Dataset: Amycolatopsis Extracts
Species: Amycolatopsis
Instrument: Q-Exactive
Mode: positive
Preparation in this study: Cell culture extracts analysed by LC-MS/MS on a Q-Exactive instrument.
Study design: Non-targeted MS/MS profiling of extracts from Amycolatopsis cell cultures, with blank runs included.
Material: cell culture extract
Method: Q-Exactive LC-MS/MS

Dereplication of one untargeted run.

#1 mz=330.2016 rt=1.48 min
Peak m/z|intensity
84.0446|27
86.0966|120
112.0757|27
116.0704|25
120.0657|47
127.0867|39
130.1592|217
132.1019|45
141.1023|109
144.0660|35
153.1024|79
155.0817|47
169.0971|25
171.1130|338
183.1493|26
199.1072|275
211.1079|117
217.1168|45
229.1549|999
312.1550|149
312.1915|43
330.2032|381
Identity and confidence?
Ion C15H28N3O5+, likely [M+H]+ of C15H27N3O5; structure open.
Peak assignments: 330.2032 C15H28N3O5+ (precursor); 312.1915 C15H26N3O4+ (H2O lost); 229.1549 C11H21N2O3+ (C4H7NO2 lost); 211.1079 C10H15N2O3+ (C5H13NO2 lost); 199.1072 C9H15N2O3+ (C6H13NO2 lost); 171.1130 C8H15N2O2+ (C7H13NO3 lost); 155.0817 C7H11N2O2+ (C8H17NO3 lost); 153.1024 C8H13N2O+ (C7H15NO4 lost); 141.1023 C7H13N2O+ (C8H15NO4 lost); 132.1019 C6H14NO2+ (C9H14N2O3 lost); 130.1592 C8H20N+; 120.0657 C4H10NO3+; 86.0966 C5H12N+
Structure candidates for C15H27N3O5 [M+H]+, most likely first: Thr-Pro-Ile, CCC(C)C(NC(=O)C1CCCN1C(=O)C(N)C(C)O)C(=O)O (0.30); Thr-Pro-Leu, CC(C)CC(NC(=O)C1CCCN1C(=O)C(N)C(C)O)C(=O)O (0.14); none of these (0.56)

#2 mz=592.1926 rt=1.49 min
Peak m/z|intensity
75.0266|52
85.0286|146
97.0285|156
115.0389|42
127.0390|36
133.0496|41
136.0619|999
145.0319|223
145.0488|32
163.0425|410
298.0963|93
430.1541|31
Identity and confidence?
Not annotated.

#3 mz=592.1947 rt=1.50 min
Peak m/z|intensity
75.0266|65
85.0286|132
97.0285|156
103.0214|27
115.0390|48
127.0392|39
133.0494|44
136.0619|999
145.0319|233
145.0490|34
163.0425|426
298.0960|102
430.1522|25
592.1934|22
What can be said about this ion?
No confident match or formula.

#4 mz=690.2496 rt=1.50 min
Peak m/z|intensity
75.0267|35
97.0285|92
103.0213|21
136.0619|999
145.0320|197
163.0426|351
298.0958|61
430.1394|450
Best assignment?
Unassigned.

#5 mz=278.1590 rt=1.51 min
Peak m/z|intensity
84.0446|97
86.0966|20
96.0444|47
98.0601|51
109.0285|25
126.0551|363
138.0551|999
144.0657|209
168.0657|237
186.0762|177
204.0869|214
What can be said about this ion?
Ion C12H24NO6+, likely [M+H]+ of C12H23NO6; structure open. Likely class: Organooxygen compounds.
Peak assignments: 204.0869 C8H14NO5+ (C4H10O lost); 144.0657 C6H10NO3+ (C6H14O3 lost); 138.0551 C7H8NO2+ (C5H16O4 lost); 126.0551 C6H8NO2+ (C6H16O4 lost); 98.0601 C5H8NO+ (C7H16O5 lost); 96.0444 C5H6NO+ (C7H18O5 lost); 84.0446 C4H6NO+ (C8H18O5 lost)
Structure candidates for C12H23NO6 [M+H]+, most likely first: CCCCOC1OC(CO)C(O)C(O)C1NC(C)=O (0.07); CCC(C)OC1OC(CO)C(O)C(O)C1NC(C)=O (0.06); none of these (0.87)

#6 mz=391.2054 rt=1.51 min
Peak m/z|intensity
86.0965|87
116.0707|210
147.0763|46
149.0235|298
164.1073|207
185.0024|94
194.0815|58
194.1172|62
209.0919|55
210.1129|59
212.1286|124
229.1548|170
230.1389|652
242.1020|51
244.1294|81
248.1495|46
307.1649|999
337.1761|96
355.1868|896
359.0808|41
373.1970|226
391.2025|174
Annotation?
Ion C17H31N2O8+, likely [M+H]+ of C17H30N2O8; structure open. Likely class: Carboxylic acids and derivatives.
Peak assignments: 373.1970 C17H29N2O7+ (H2O lost); 355.1868 C17H27N2O6+ (2 H2O lost); 337.1761 C17H25N2O5+ (3 H2O lost); 307.1649 C16H23N2O4+ (CH8O4 lost); 248.1495 C11H22NO5+ (C6H9NO3 lost); 242.1020 C11H16NO5+ (C6H15NO3 lost); 230.1389 C11H20NO4+ (C6H11NO4 lost); 229.1548 C11H21N2O3+ (C6H10O5 lost); 212.1286 C11H18NO3+ (C6H13NO5 lost); 210.1129 C11H16NO3+ (C6H15NO5 lost); 209.0919 C10H13N2O3+ (C7H18O5 lost); 194.1172 C11H16NO2+ (C6H15NO6 lost); 194.0815 C10H12NO3+ (C7H19NO5 lost); 164.1073 C10H14NO+; 149.0235 C8H5O3+; 147.0763 C5H11N2O3+; 116.0707 C5H10NO2+; 86.0965 C5H12N+
Structure candidates for C17H30N2O8 [M+H]+, most likely first: CC(C)CC(NCC(=O)C(O)C(O)C(O)CO)C(=O)N1CCCC1C(=O)O (in silico) (0.15); none of these (0.85)

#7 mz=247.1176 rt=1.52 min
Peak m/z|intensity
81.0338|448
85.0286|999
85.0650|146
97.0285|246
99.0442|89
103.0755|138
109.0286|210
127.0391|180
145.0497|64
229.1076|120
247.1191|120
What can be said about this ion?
Ion formula C11H19O6+; adduct and structure open.
Peak assignments: 247.1191 C11H19O6+ (precursor); 229.1076 C11H17O5+ (H2O lost); 145.0497 C6H9O4+ (C5H10O2 lost); 127.0391 C6H7O3+ (C5H12O3 lost); 109.0286 C6H5O2+ (C5H14O4 lost); 103.0755 C5H11O2+ (C6H8O4 lost); 99.0442 C5H7O2+ (C6H12O4 lost); 97.0285 C5H5O2+ (C6H14O4 lost); 85.0650 C5H9O+ (C6H10O5 lost); 85.0286 C4H5O2+ (C7H14O4 lost); 81.0338 C5H5O+ (C6H14O5 lost)

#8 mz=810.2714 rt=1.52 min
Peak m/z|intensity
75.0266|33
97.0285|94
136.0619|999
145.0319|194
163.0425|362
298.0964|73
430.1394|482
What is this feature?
Unknown.

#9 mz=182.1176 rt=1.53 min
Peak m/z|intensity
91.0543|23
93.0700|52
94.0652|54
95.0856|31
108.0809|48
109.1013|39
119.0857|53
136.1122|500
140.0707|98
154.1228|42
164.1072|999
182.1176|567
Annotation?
Ion C10H16NO2+, likely [M+H]+ of C10H15NO2; structure open.
Peak assignments: 182.1176 C10H16NO2+ (precursor); 164.1072 C10H14NO+ (H2O lost); 154.1228 C9H16NO+ (CO lost); 140.0707 C7H10NO2+ (C3H6 lost); 136.1122 C9H14N+ (CH2O2 lost); 119.0857 C9H11+ (CH5NO2 lost); 108.0809 C7H10N+ (C3H6O2 lost); 94.0652 C6H8N+ (C4H8O2 lost); 93.0700 C7H9+ (C3H7NO2 lost)

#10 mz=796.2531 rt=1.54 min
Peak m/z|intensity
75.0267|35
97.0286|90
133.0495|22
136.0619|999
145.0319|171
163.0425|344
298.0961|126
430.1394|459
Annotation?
Not annotated.

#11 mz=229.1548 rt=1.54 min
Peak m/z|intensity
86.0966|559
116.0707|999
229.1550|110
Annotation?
Ion C11H21N2O3+, likely [M+H]+ of C11H20N2O3; structure open. Likely class: Carboxylic acids and derivatives.
Peak assignments: 229.1550 C11H21N2O3+ (precursor); 116.0707 C5H10NO2+ (C6H11NO lost); 86.0966 C5H12N+ (C6H9NO3 lost)
Structure candidates for C11H20N2O3 [M+H]+, most likely first: H-Ile-Pro-OH, CCC(C)C(N)C(=O)N1CCCC1C(=O)O (0.29); Leucylproline, CC(C)CC(N)C(=O)N1CCCC1C(=O)O (0.17); none of these (0.54)

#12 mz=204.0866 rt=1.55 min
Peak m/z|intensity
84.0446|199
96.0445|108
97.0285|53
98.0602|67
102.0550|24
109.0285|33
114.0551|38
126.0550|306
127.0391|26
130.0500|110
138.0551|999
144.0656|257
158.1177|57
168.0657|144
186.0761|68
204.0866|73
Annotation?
Ion formula C8H14NO5+; adduct and structure open. Likely class: Organooxygen compounds.
Peak assignments: 204.0866 C8H14NO5+ (precursor); 186.0761 C8H12NO4+ (H2O lost); 168.0657 C8H10NO3+ (2 H2O lost); 144.0656 C6H10NO3+ (C2H4O2 lost); 138.0551 C7H8NO2+ (CH6O3 lost); 130.0500 C5H8NO3+ (C3H6O2 lost); 126.0550 C6H8NO2+ (C2H6O3 lost); 98.0602 C5H8NO+ (C3H6O4 lost); 97.0285 C5H5O2+ (C3H9NO3 lost); 96.0445 C5H6NO+ (C3H8O4 lost); 84.0446 C4H6NO+ (C4H8O4 lost)
